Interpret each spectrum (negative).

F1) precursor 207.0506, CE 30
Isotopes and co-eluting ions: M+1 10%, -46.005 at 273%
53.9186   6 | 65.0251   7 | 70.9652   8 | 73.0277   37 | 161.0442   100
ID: Composition C7H11O7-; not identified further. Estimated probability 0.92. Retention 7.0 min.
Peak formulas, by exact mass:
- 161.0442 C6H9O5- (CH2O2 lost)
- 73.0277 C3H5O2-

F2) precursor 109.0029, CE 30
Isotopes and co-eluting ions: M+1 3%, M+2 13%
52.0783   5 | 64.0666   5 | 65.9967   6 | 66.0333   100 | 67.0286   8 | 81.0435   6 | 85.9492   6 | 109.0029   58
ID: No confident match or formula. Retention 6.8 min.

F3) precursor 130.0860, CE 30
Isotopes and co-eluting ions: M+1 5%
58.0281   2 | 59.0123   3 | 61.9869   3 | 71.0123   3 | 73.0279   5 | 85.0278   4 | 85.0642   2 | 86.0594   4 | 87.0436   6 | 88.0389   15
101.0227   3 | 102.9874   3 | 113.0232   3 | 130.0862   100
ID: Composition C6H12NO2-; not identified further. Class: Carboxylic acids and derivatives. Estimated probability 1.00. Retention 6.6 min.
Peak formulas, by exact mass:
- 130.0862 C6H12NO2- (precursor)
- 88.0389 C3H6NO2- (C3H6 lost)
- 87.0436 C4H7O2- (C2H5N lost)
- 86.0594 C4H8NO- (C2H4O lost)
- 85.0642 C5H9O- (CH3NO lost)
- 85.0278 C4H5O2- (C2H7N lost)
- 73.0279 C3H5O2- (C3H7N lost)
- 71.0123 C3H3O2- (C3H9N lost)
- 59.0123 C2H3O2- (C4H9N lost)
- 58.0281 C2H4NO- (C4H8O lost)

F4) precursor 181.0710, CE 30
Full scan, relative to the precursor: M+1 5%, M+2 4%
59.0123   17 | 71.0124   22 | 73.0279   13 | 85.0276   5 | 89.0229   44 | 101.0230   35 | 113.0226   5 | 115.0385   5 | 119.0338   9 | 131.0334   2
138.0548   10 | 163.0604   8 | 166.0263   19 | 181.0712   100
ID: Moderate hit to Mannitol, OCC(O)C(O)C(O)C(O)CO; C6H14O6 as [M-H]-. The formula is firmer than the structure. Stereochemistry is not determined. (Organic oxygen compounds > Organooxygen compounds). Retention 6.4 min.
Peak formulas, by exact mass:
- 181.0712 C6H13O6- (precursor)
- 163.0604 C6H11O5- (H2O lost)
- 131.0334 C5H7O4- (CH6O2 lost)
- 119.0338 C4H7O4- (C2H6O2 lost)
- 115.0385 C5H7O3- (CH6O3 lost)
- 113.0226 C5H5O3- (CH8O3 lost)
- 101.0230 C4H5O3- (C2H8O3 lost)
- 89.0229 C3H5O3- (C3H8O3 lost)
- 85.0276 C4H5O2- (C2H8O4 lost)
- 73.0279 C3H5O2-
- 71.0124 C3H3O2-
- 59.0123 C2H3O2-

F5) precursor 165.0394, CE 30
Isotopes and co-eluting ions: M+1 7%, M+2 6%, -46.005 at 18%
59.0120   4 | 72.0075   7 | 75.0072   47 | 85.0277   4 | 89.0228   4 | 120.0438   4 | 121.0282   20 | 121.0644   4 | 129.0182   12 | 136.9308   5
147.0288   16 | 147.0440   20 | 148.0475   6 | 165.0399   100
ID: Composition C5H9O6-; not identified further. Class: Organooxygen compounds. Estimated probability 1.00. Retention 6.7 min.
Peak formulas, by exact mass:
- 165.0399 C5H9O6- (precursor)
- 147.0288 C5H7O5- (H2O lost)
- 129.0182 C5H5O4- (2 H2O lost)
- 89.0228 C3H5O3- (C2H4O3 lost)
- 85.0277 C4H5O2- (CH4O4 lost)
- 75.0072 C2H3O3- (C3H6O3 lost)
- 59.0120 C2H3O2-

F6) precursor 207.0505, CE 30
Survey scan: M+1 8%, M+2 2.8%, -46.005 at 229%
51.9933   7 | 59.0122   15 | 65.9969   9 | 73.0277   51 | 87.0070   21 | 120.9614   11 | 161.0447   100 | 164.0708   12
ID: Composition C7H11O7-; not identified further. Estimated probability 1.00. Retention 6.2 min.
Peak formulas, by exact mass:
- 161.0447 C6H9O5- (CH2O2 lost)
- 87.0070 C3H3O3-
- 73.0277 C3H5O2-
- 59.0122 C2H3O2-

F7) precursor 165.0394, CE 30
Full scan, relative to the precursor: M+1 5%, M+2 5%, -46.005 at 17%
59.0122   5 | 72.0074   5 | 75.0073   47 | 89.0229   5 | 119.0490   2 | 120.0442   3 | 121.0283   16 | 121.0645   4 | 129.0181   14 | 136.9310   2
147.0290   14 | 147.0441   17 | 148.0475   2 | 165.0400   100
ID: Composition C5H9O6-; not identified further. Class: Organooxygen compounds. Estimated probability 1.00. Retention 6.4 min.
Peak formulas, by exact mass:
- 165.0400 C5H9O6- (precursor)
- 147.0290 C5H7O5- (H2O lost)
- 129.0181 C5H5O4- (2 H2O lost)
- 89.0229 C3H5O3- (C2H4O3 lost)
- 75.0073 C2H3O3- (C3H6O3 lost)
- 59.0122 C2H3O2-

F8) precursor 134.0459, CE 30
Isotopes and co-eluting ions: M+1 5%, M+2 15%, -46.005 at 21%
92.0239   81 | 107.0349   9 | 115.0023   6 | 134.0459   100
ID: Composition C5H4N5-; not identified further. Estimated probability 1.00. Retention 6.8 min.
Peak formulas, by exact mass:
- 134.0459 C5H4N5- (precursor)
- 107.0349 C4H3N4- (HCN lost)
- 92.0239 C4H2N3- (CH2N2 lost)

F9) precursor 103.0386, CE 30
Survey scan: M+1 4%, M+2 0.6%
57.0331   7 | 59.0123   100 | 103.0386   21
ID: Formula only (level 4): ion C4H7O3-; adduct uncertain. Retention 6.7 min.
Peak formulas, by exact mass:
- 103.0386 C4H7O3- (precursor)
- 59.0123 C2H3O2- (C2H4O lost)
- 57.0331 C3H5O- (CH2O2 lost)

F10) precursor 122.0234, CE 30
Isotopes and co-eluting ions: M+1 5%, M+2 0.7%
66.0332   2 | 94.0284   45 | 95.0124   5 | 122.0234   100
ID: Ion C6H4NO2-, likely [M-H]- of C6H5NO2; structure open. Estimated probability 0.89. Retention 6.2 min.
Peak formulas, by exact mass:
- 122.0234 C6H4NO2- (precursor)
- 95.0124 C5H3O2- (HCN lost)
- 94.0284 C5H4NO- (CO lost)

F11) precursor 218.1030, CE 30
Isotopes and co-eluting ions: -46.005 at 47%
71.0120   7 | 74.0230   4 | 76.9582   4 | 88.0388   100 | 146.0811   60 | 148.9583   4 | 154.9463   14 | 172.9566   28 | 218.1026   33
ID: Composition C9H16NO5-; not identified further. Class: Organooxygen compounds. Estimated probability 1.00. Retention 6.5 min.
Peak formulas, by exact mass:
- 218.1026 C9H16NO5- (precursor)
- 146.0811 C6H12NO3- (C3H4O2 lost)
- 88.0388 C3H6NO2-
- 74.0230 C2H4NO2-
- 71.0120 C3H3O2-

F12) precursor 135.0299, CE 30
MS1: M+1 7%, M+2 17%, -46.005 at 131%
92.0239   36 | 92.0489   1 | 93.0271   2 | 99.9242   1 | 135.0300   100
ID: Composition C5H3N4O-; not identified further. Class: Imidazopyrimidines. Estimated probability 1.00. Retention 6.9 min.
Peak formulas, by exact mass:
- 135.0300 C5H3N4O- (precursor)
- 92.0239 C4H2N3- (HNCO lost)

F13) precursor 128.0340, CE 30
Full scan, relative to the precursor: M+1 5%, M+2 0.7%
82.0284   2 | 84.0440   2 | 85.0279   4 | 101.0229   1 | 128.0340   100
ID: Composition C5H6NO3-; not identified further. Estimated probability 1.00. Retention 6.7 min.
Peak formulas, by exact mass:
- 128.0340 C5H6NO3- (precursor)
- 101.0229 C4H5O3- (HCN lost)
- 85.0279 C4H5O2- (HNCO lost)
- 84.0440 C4H6NO- (CO2 lost)
- 82.0284 C4H4NO- (CH2O2 lost)

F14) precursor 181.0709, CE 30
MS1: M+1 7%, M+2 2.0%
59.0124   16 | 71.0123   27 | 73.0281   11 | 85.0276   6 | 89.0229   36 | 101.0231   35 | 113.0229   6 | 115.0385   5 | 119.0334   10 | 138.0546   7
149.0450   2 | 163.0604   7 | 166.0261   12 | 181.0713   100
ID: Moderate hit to Mannitol, OCC(O)C(O)C(O)C(O)CO; C6H14O6 as [M-H]-. The formula is firmer than the structure. Stereochemistry is not determined. (Organic oxygen compounds > Organooxygen compounds). Retention 6.8 min.
Peak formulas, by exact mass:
- 181.0713 C6H13O6- (precursor)
- 163.0604 C6H11O5- (H2O lost)
- 149.0450 C5H9O5- (CH4O lost)
- 119.0334 C4H7O4- (C2H6O2 lost)
- 115.0385 C5H7O3- (CH6O3 lost)
- 113.0229 C5H5O3- (CH8O3 lost)
- 101.0231 C4H5O3- (C2H8O3 lost)
- 89.0229 C3H5O3- (C3H8O3 lost)
- 85.0276 C4H5O2- (C2H8O4 lost)
- 73.0281 C3H5O2-
- 71.0123 C3H3O2-
- 59.0124 C2H3O2-

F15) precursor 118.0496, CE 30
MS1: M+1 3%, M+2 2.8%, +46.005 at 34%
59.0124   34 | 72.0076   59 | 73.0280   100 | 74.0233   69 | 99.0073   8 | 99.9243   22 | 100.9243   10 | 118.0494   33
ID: Ion C4H8NO3-, likely [M-H]- of C4H9NO3; structure open. Estimated probability 0.91. Retention 6.7 min.
Structure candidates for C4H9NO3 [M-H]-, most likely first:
- threonine, CC(O)C(N)C(=O)O (45%)
- O-methylserine, COCC(N)C(=O)O (15%)
- 1-nitrosobutane-2,3-diol, CC(O)C(O)CN=O (3%)
- not listed (37%)
Peak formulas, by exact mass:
- 118.0494 C4H8NO3- (precursor)
- 74.0233 C2H4NO2- (C2H4O lost)
- 73.0280 C3H5O2- (CH3NO lost)
- 72.0076 C2H2NO2- (C2H6O lost)
- 59.0124 C2H3O2- (C2H5NO lost)

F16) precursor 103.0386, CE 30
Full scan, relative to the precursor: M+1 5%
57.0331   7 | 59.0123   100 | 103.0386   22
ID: Composition C4H7O3-; not identified further. Estimated probability 1.00. Retention 6.3 min.
Peak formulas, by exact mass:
- 103.0386 C4H7O3- (precursor)
- 59.0123 C2H3O2- (C2H4O lost)
- 57.0331 C3H5O- (CH2O2 lost)

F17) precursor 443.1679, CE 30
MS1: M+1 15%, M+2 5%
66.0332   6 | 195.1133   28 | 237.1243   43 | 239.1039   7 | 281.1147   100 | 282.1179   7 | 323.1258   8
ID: No confident match or formula. Retention 6.3 min.

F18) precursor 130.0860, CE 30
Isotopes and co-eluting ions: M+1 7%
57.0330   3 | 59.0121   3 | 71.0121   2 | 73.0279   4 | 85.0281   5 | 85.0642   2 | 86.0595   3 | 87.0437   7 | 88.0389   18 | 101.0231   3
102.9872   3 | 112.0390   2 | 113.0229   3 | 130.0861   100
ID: Composition C6H12NO2-; not identified further. Class: Carboxylic acids and derivatives. Estimated probability 1.00. Retention 6.2 min.
Peak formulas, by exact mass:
- 130.0861 C6H12NO2- (precursor)
- 88.0389 C3H6NO2- (C3H6 lost)
- 87.0437 C4H7O2- (C2H5N lost)
- 86.0595 C4H8NO- (C2H4O lost)
- 85.0642 C5H9O- (CH3NO lost)
- 85.0281 C4H5O2- (C2H7N lost)
- 73.0279 C3H5O2- (C3H7N lost)
- 71.0121 C3H3O2- (C3H9N lost)
- 59.0121 C2H3O2- (C4H9N lost)
- 57.0330 C3H5O- (C3H7NO lost)

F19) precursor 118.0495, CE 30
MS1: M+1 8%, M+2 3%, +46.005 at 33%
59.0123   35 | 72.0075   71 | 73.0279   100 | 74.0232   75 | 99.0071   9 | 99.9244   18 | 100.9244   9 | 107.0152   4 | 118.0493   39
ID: Ion C4H8NO3-, likely [M-H]- of C4H9NO3; structure open. Estimated probability 0.91. Retention 6.3 min.
Structure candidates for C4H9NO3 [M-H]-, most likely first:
- threonine, CC(O)C(N)C(=O)O (45%)
- O-methylserine, COCC(N)C(=O)O (15%)
- 1-nitrosobutane-2,3-diol, CC(O)C(O)CN=O (3%)
- not listed (37%)
Peak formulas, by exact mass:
- 118.0493 C4H8NO3- (precursor)
- 74.0232 C2H4NO2- (C2H4O lost)
- 73.0279 C3H5O2- (CH3NO lost)
- 72.0075 C2H2NO2- (C2H6O lost)
- 59.0123 C2H3O2- (C2H5NO lost)

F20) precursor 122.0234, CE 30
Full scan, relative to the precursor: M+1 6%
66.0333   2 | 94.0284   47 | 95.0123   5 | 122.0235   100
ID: Ion C6H4NO2-, likely [M-H]- of C6H5NO2; structure open. Estimated probability 0.89. Retention 6.6 min.
Peak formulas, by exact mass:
- 122.0235 C6H4NO2- (precursor)
- 95.0123 C5H3O2- (HCN lost)
- 94.0284 C5H4NO- (CO lost)

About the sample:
Organism or sample type: Mus musculus
MS platform: Thermo Q Exactive Orbitrap
Study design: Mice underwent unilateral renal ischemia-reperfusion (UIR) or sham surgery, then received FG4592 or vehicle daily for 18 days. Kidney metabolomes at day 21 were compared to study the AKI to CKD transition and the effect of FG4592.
Preparation in this study: 20 mg kidney homogenized in cold methanol with 2-chlorophenylalanine, filtered; HSS T3 reversed-phase UPLC, Q Exactive Orbitrap, positive and negative modes.
Time: day 21 after surgery
Strain: C57BL/6
Treatment: unilateral ischemia-reperfusion (UIR)
Method: negative mode
Material: kidney
Dataset: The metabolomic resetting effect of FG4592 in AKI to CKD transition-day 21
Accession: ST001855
